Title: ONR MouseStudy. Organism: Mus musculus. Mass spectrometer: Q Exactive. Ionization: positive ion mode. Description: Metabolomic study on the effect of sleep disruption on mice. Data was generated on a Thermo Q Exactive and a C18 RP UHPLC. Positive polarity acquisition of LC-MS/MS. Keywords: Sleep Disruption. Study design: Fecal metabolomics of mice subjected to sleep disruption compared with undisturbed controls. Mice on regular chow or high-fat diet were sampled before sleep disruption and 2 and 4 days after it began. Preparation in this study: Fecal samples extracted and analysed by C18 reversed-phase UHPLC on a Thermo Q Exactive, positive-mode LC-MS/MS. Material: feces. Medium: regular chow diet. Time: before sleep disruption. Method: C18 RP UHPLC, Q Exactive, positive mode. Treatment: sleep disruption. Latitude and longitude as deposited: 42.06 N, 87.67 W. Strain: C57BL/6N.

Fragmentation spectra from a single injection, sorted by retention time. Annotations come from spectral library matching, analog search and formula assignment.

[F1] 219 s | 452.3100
452.312  100 (C24H42N3O5+ precursor), 110.071  48 (C5H8N3+), 156.077  30 (C6H10N3O2+), 406.307  21, 407.310  7, 95.060  6 (C5H7N2+)
112.087  6 (C5H10N3+), 71.086  6 (C5H11+), 57.070  5 (C4H9+), 81.070  5 (C6H9+)
-> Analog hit: His-CA | CC(CCC(=O)NC(Cc1c[nH]cn1)C(=O)O)C1CCC2C3C(O)CC4CC(O)CCC4(C)C3CC(O)C12C | [M+H-H2O]+ | delta -76.0313 | -C6H4. 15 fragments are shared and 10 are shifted. Ion formula C24H42N3O5+. Treat the relationship as a lead only.

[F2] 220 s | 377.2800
377.282  100 (C22H37N2O3+ precursor), 359.269  43 (C22H35N2O2+), 72.081  42 (C4H10N+), 81.070  33 (C6H9+), 95.086  26 (C7H11+), 121.101  23
109.065  21 (C7H9O+), 93.070  19 (C7H9+), 67.055  19 (C5H7+), 342.242  19 (C22H32NO2+)
-> Ion formula probably C22H37N2O3+. Estimated probability 0.72.

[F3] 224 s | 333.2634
279.231  100 (C18H31O2+), 95.086  78 (C7H11+), 81.070  71 (C6H9+), 109.101  53 (C8H13+), 67.055  41 (C5H7+), 261.221  32 (C18H29O+)
123.117  30 (C9H15+), 280.235  24, 121.101  24, 135.117  21 (C10H15+)
-> Likely formula C18H36O5 ([M+H]+, ion C18H37O5+). Estimated probability 0.97.
Chance of each structure for C18H36O5 [M+H]+: CCCCCC(O)C(O)CC(O)CCCCCCCCC(=O)O (in silico): 5%; 9,10,13-trihydroxystearic acid, CCCCCC(O)CCC(O)C(O)CCCCCCCC(=O)O: 4%; 9,12,13-trihydroxyoctadecanoic acid, CCCCCC(O)C(O)CCC(O)CCCCCCCC(=O)O (in silico): 3%; none of these: 88%

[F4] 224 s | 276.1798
227.128  100 (C12H19O4+), 191.107  45 (C12H15O2+), 181.122  38 (C11H17O2+), 241.143  36 (C13H21O4+), 163.112  30 (C11H15O+), 111.044  22 (C6H7O2+)
209.117  19 (C12H17O3+), 153.127  17 (C10H17O+), 228.131  16, 109.101  12 (C8H13+)
-> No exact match. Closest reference: 4-Oxododecanedioic acid, O=C(O)CCCCCCCC(=O)CCC(=O)O ([M+NH4]+ 262.1649), shifted by +14.0157 (+CH2). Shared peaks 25, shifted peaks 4. Formula C13H22O5, [M+NH4]+. Probably one more CH2 (methylated form or homolog); the site is not known. Treat the relationship as a lead only.

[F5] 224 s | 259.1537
227.128  100 (C12H19O4+), 191.107  82 (C12H15O2+), 181.122  78 (C11H17O2+), 107.049  61 (C7H7O+), 163.112  58 (C11H15O+), 111.044  58 (C6H7O2+)
153.127  43 (C10H17O+), 135.117  22 (C10H15+), 228.132  19, 209.117  19 (C12H17O3+)
-> Likely formula C13H22O5 ([M+H]+, ion C13H23O5+). Estimated probability 0.98.

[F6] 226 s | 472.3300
472.327  100 (C25H46NO7+ precursor), 85.029  41 (C4H5O2+), 293.210  34 (C18H29O3+), 95.086  34 (C7H11+), 81.070  31 (C6H9+), 121.101  29
109.101  28 (C8H13+), 102.091  25 (C5H12NO+), 159.117  23 (C12H15+), 107.086  21 (C8H11+)
-> Composition C25H46NO7+; not identified further. Class: Fatty Acyls. Estimated probability 0.99.

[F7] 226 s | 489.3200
95.086  100 (C7H11+), 173.132  97 (C13H17+), 159.117  94 (C12H15+), 175.148  89 (C13H19+), 109.101  84 (C8H13+), 187.148  83 (C14H19+)
145.101  81 (C11H13+), 119.086  77 (C9H11+), 133.101  77 (C10H13+), 121.101  75
-> Likely formula C29H44O6 ([M+H]+, ion C29H45O6+). Estimated probability 0.76.
Chance of each structure for C29H44O6 [M+H]+: CC1(C)CCC2(C(=O)O)CCC3=C(CCC4C3(C)CCC3C4(C)CC(O)C(O)C3(C)C(=O)O)C2C1: 16%; none of these: 84%

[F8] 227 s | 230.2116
177.164  100 (C13H21+), 97.101  58 (C7H13+), 195.174  57 (C13H23O+), 69.070  55 (C5H9+), 121.101  53, 95.086  51 (C7H11+)
83.086  46 (C6H11+), 81.070  34 (C6H9+), 135.117  31 (C10H15+), 212.201  30 (C13H26NO+)
-> Composition C13H28NO2+; not identified further. Class: Fatty Acyls. Estimated probability 0.99.

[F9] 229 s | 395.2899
70.065  100 (C4H8N+), 377.280  62 (C22H37N2O3+), 87.092  53 (C4H11N2+), 359.269  38 (C22H35N2O2+), 395.291  28 (C22H39N2O4+ precursor), 330.242  21 (C21H32NO2+)
378.283  16, 88.076  16 (C4H10NO+), 81.070  13 (C6H9+), 67.055  13 (C5H7+)
-> Likely formula C22H38N2O4 ([M+H]+, ion C22H39N2O4+). Estimated probability 0.83.

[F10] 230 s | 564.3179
413.305  100 (C24H45O3S+), 431.316  51 (C24H47O4S+), 414.308  34, 432.319  17, 159.117  9 (C12H15+), 86.096  9
95.085  9 (C7H11+), 213.164  8 (C16H21+), 395.294  8, 81.070  8 (C6H9+)
-> Likely formula C27H46O9S ([M+NH4]+, ion C27H50NO9S+). Class: Steroids and steroid derivatives. Estimated probability 0.97.

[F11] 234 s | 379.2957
361.285  100 (C22H37N2O2+), 72.081  58 (C4H10N+), 344.259  43 (C22H34NO2+), 362.289  28, 379.296  27 (C22H39N2O3+ precursor), 81.070  15 (C6H9+)
245.190  14 (C17H25O+), 67.055  13 (C5H7+), 273.184  12, 345.262  12
-> Ion formula probably C22H39N2O3+. Estimated probability 0.79.

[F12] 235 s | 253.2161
69.070  100 (C5H9+), 97.101  85 (C7H13+), 95.086  85 (C7H11+), 81.070  84 (C6H9+), 83.086  81 (C6H11+), 217.195  77 (C16H25+)
121.101  70, 135.117  56 (C10H15+), 109.101  56 (C8H13+), 67.055  48 (C5H7+)
-> Composition C16H29O2+; not identified further. Class: Fatty Acyls. Estimated probability 1.00.

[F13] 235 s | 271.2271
97.101  100 (C7H13+), 83.086  90 (C6H11+), 69.070  88 (C5H9+), 95.086  79 (C7H11+), 81.070  74 (C6H9+), 217.195  67 (C16H25+)
135.117  56 (C10H15+), 121.101  51, 133.101  41 (C10H13+), 235.206  40 (C16H27O+)
-> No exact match. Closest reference: Nephrosteranic acid, CCCCCCCCCCCC1OC(=O)C(C)C1C(=O)O ([M+H]+ 299.2217), shifted by -27.9949 (-CO). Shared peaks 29, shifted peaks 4. Likely C16H30O3, observed as [M+H]+. The formula is firmer than the structure.

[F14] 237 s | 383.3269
365.316  100 (C22H41N2O2+), 72.081  60 (C4H10N+), 348.290  57 (C22H38NO2+), 366.320  28, 70.065  21 (C4H8N+), 349.293  15
81.070  10 (C6H9+), 95.086  10 (C7H11+), 67.055  7 (C5H7+), 109.101  5 (C8H13+)
-> Likely formula C22H42N2O3 ([M+H]+, ion C22H43N2O3+). Estimated probability 0.97.

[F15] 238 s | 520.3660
95.086  100 (C7H11+), 175.148  90 (C13H19+), 467.318  87 (C30H43O4+), 173.133  86 (C13H17+), 121.101  77, 109.101  77 (C8H13+)
159.117  75 (C12H15+), 107.085  74 (C8H11+), 119.085  73 (C9H11+), 187.148  72 (C14H19+)
-> Composition C30H50NO6+; not identified further. Estimated probability 1.00.

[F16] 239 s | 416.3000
416.301  100 (C22H42NO6+ precursor), 85.029  96 (C4H5O2+), 216.106  26, 60.081  26 (C3H10N+), 109.101  22 (C8H13+), 81.070  21 (C6H9+)
273.206  21 (C15H29O4+), 95.086  20 (C7H11+), 107.086  13 (C8H11+), 121.102  12
-> [M+H]+ of CAR 15:1;O2, C22H41NO6 (rule-based lipid annotation). Only the carbons, unsaturation and extra oxygens of the chain are known.

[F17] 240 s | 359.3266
202.144  100 (C10H20NO3+), 125.096  90 (C8H13O+), 85.029  59 (C4H5O2+), 341.317  56 (C20H41N2O2+), 324.290  56 (C20H38NO2+), 107.086  54 (C8H11+)
97.101  50 (C7H13+), 359.327  50 (C20H43N2O3+ precursor), 189.112  44, 81.070  39 (C6H9+)
-> Formula only (level 4): C20H42N2O3, [M+H]+.

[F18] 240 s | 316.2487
85.029  100 (C4H5O2+), 316.248  44 (C17H34NO4+ precursor), 60.081  12 (C3H10N+), 257.175  9 (C14H25O4+), 155.143  4 (C10H19O+), 86.032  4
95.086  4 (C7H11+), 81.070  4 (C6H9+)
-> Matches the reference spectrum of CAR 10:0: C17H33NO4, ion [M+H]+. The spectrum gives chain length, not branching or attachment site. Compound class: acylcarnitine.

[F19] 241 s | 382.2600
232.118  100 (C10H18NO5+), 382.260  91 (C21H36NO5+ precursor), 85.029  66 (C4H5O2+), 60.081  28 (C3H10N+), 161.133  21 (C12H17+), 95.086  12 (C7H11+)
119.086  12 (C9H11+), 81.070  12 (C6H9+), 233.121  11, 67.055  9 (C5H7+)
-> [M+H]+ of CAR 14:3;O, C21H35NO5 (rule-based lipid annotation). Only the carbons, unsaturation and extra oxygens of the chain are known.

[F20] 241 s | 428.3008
428.301  100 (C23H42NO6+ precursor), 85.029  94 (C4H5O2+), 60.081  28 (C3H10N+), 249.185  24 (C16H25O2+), 121.101  22, 133.065  11 (C9H9O+)
133.101  10 (C10H13+), 135.117  10 (C10H15+), 107.086  9 (C8H11+), 81.070  9 (C6H9+)
-> Fragments are those of a acylcarnitine. Mass fits CAR 16:2;O2, C23H41NO6, as [M+H]+.

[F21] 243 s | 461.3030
337.176  100 (C17H25N2O5+), 84.081  99 (C5H10N+), 274.143  80 (C16H20NO3+), 393.237  61 (C21H33N2O5+), 290.211  57 (C18H28NO2+), 95.085  57 (C7H11+)
107.086  56 (C8H11+), 81.070  54 (C6H9+), 133.102  43 (C10H13+), 109.101  41 (C8H13+)
-> Composition C26H41N2O5+; not identified further. Estimated probability 0.98.

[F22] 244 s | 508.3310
118.086  100 (C5H12NO2+), 95.086  67 (C7H11+), 312.195  67, 390.228  60 (C22H32NO5+), 81.070  57 (C6H9+), 72.081  52 (C4H10N+)
109.102  50 (C8H13+), 121.101  41, 107.086  40 (C8H11+), 287.164  37 (C18H23O3+)
-> Composition C28H46NO7+; not identified further. Estimated probability 0.95.

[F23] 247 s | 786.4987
439.359  100 (C30H47O2+), 457.368  70 (C30H49O3+), 85.029  66 (C4H5O2+), 97.028  57 (C5H5O2+), 421.347  41 (C30H45O+), 109.101  38 (C8H13+)
145.050  36 (C6H9O4+), 95.085  35 (C7H11+), 86.097  32, 201.164  29 (C15H21+)
-> Composition C41H72NO13+; not identified further. Class: Prenol lipids. Estimated probability 0.98.

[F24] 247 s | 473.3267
97.065  100 (C6H9O+), 159.117  94 (C12H15+), 455.315  77 (C29H43O4+), 173.133  68 (C13H17+), 161.133  60 (C12H17+), 121.101  57
107.086  56 (C8H11+), 133.101  54 (C10H13+), 397.275  53 (C26H37O3+), 473.327  52 (C29H45O5+ precursor)
-> Composition C29H45O5+; not identified further. Estimated probability 1.00.

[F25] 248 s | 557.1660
177.055  100 (C10H9O3+), 145.028  22 (C9H5O2+), 169.050  17 (C8H9O4+), 178.058  9, 109.028  4
-> Composition C28H29O12+; not identified further. Class: Cinnamic acids and derivatives. Estimated probability 0.91.

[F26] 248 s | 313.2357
295.226  100 (C18H31O3+), 277.216  81 (C18H29O2+), 141.127  70 (C9H17O+), 71.086  47 (C5H11+), 99.080  41 (C6H11O+), 95.086  35 (C7H11+)
67.055  33 (C5H7+), 109.101  33 (C8H13+), 169.122  31, 125.096  29 (C8H13O+)
-> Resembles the [M+H-H2O]+ spectrum of 8-hydroxy-8-(3-octyloxiran-2-yl)octanoic acid (CCCCCCCCC1OC1C(O)CCCCCCC(=O)O, m/z 297.2424); the precursor differs by +O. (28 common, 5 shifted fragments) That gives C18H33O4+. The scaffold is a hypothesis.

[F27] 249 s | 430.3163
430.316  100 (C23H44NO6+ precursor), 85.029  25 (C4H5O2+), 121.101  24, 135.117  18 (C10H15+), 191.179  17 (C14H23+), 95.086  16 (C7H11+)
109.101  16 (C8H13+), 60.081  16 (C3H10N+), 81.070  12 (C6H9+), 353.232  11 (C20H33O5+)
-> [M+H]+ of CAR 16:1;O2, C23H43NO6 (rule-based lipid annotation). Only the carbons, unsaturation and extra oxygens of the chain are known.

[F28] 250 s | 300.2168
163.148  100 (C12H19+), 283.171  57, 107.085  51 (C8H11+), 93.070  45 (C7H9+), 81.070  42 (C6H9+), 67.055  40 (C5H7+)
121.101  40, 95.085  33 (C7H11+), 125.096  32 (C8H13O+), 83.086  32 (C6H11+)
-> Likely formula C16H26O4 ([M+NH4]+, ion C16H30NO4+). Estimated probability 0.98.

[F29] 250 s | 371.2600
353.247  100 (C24H33O2+), 371.259  59 (C24H35O3+ precursor), 335.236  48 (C24H31O+), 81.070  43 (C6H9+), 95.085  42 (C7H11+), 145.101  29 (C11H13+)
133.101  26 (C10H13+), 125.096  26, 121.101  25, 157.101  24 (C12H13+)
-> Level 3: related to the [M+H-H2O]+ ion of ChenoDeoxyCholic acid, CC(CCC(=O)O)C1CCC2C3C(O)CC4CC(O)CCC4(C)C3CCC12C, with -H4 (-4.0313 Da). (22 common, 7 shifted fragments) That gives C24H35O3+. The link is tentative.

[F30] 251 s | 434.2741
245.138  100 (C12H21O5+), 227.128  36 (C12H19O4+), 121.101  17, 163.112  15 (C11H15O+), 229.143  13 (C12H21O4+), 246.141  13
209.117  11 (C12H17O3+), 139.112  11 (C9H15O+), 381.229  10 (C21H33O6+), 181.122  9 (C11H17O2+)
-> Likely formula C21H36O8 ([M+NH4]+, ion C21H40NO8+). Estimated probability 0.91.

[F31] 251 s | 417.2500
245.138  100 (C12H21O5+), 227.128  41 (C12H19O4+), 163.112  25 (C11H15O+), 121.101  21, 135.117  16 (C10H15+), 139.112  15 (C9H15O+)
209.117  13 (C12H17O3+), 81.070  12 (C6H9+), 95.086  10 (C7H11+), 246.141  10
-> Likely formula C21H36O8 ([M+H]+, ion C21H37O8+). Estimated probability 0.92.
Chance of each structure for C21H36O8 [M+H]+: 4-O-Methylbotcinolide, CCCCC(O)C=CC(=O)OC1C(C)OC(=O)C(C)C(O)C(C)(OC)C(O)C1C: 13%; CCCCC(O)C=CC(=O)OC1C(C)OC(C)(C(O)C(C)C(=O)OC)C(O)C1C: 7%; CCCCCC(O)C=CC(=O)OC1C(C)OC(C)(C(O)C(C)C(=O)O)C(O)C1C (in silico): 4%; none of these: 76%

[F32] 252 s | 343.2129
95.086  100 (C7H11+), 227.128  89 (C12H19O4+), 109.101  87 (C8H13+), 85.029  70 (C4H5O2+), 99.080  67 (C6H11O+), 163.112  58 (C11H15O+)
121.101  53, 71.086  51 (C5H11+), 135.117  47 (C10H15+), 93.070  43 (C7H9+)
-> Composition C18H31O6+; not identified further. Estimated probability 0.92.

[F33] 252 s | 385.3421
367.332  100 (C22H43N2O2+), 350.305  79 (C22H40NO2+), 72.081  50 (C4H10N+), 385.342  29 (C22H45N2O3+ precursor), 368.335  28, 95.085  22 (C7H11+)
351.308  22, 81.070  22 (C6H9+), 121.101  21, 163.148  17 (C12H19+)
-> Likely formula C22H44N2O3 ([M+H]+, ion C22H45N2O3+). Estimated probability 0.95.

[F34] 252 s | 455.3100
159.117  100 (C12H15+), 95.086  89 (C7H11+), 175.148  63 (C13H19+), 187.148  52 (C14H19+), 107.086  52 (C8H11+), 81.070  50 (C6H9+)
173.132  50 (C13H17+), 119.086  50 (C9H11+), 121.101  48, 163.148  47 (C12H19+)
-> Composition C29H43O4+; not identified further. Estimated probability 1.00.

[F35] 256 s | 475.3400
187.148  100 (C14H19+), 173.132  77 (C13H17+), 233.154  76, 201.164  74 (C15H21+), 175.148  68 (C13H19+), 95.085  57 (C7H11+)
145.101  49 (C11H13+), 119.085  49 (C9H11+), 247.169  45 (C16H23O2+), 159.117  44 (C12H15+)
-> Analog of ilexgeninA (CC1CCC2(C(=O)O)CCC3(C)C(=CCC4C5(C)CCC(O)C(C)(C(=O)O)C5CCC43C)C2C1(C)O); mass difference -27.9949, -CO. (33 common, 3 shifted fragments) Formula C29H46O5, [M+H]+. Treat the relationship as a lead only.

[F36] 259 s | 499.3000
121.101  100, 173.132  77 (C13H17+), 187.148  77 (C14H19+), 159.117  72 (C12H15+), 95.085  72 (C7H11+), 133.101  69 (C10H13+)
119.086  60 (C9H11+), 191.143  56 (C13H19O+), 107.085  52 (C8H11+), 145.101  50 (C11H13+)
-> Composition C30H43O6+; not identified further. Class: Prenol lipids. Estimated probability 1.00.

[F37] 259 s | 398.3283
398.327  100 (C23H44NO4+ precursor), 102.091  19 (C5H12NO+), 81.070  15 (C6H9+), 95.085  12 (C7H11+), 67.055  9 (C5H7+), 109.101  8 (C8H13+)
107.086  6 (C8H11+), 119.086  6 (C9H11+), 73.029  6 (C3H5O2+), 55.055  6 (C4H7+)
-> Composition C23H44NO4+; not identified further. Estimated probability 0.97.

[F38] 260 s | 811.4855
145.050  100 (C6H9O4+), 97.028  82 (C5H5O2+), 127.039  62 (C6H7O3+), 205.071  59 (C8H13O6+), 85.029  47 (C4H5O2+), 109.028  26 (C6H5O2+)
439.357  24 (C30H47O2+), 69.034  22 (C4H5O+), 457.367  21 (C30H49O3+), 95.085  20 (C7H11+)
-> Likely formula C43H70O14 ([M+H]+, ion C43H71O14+). Class: Prenol lipids. Estimated probability 0.99.
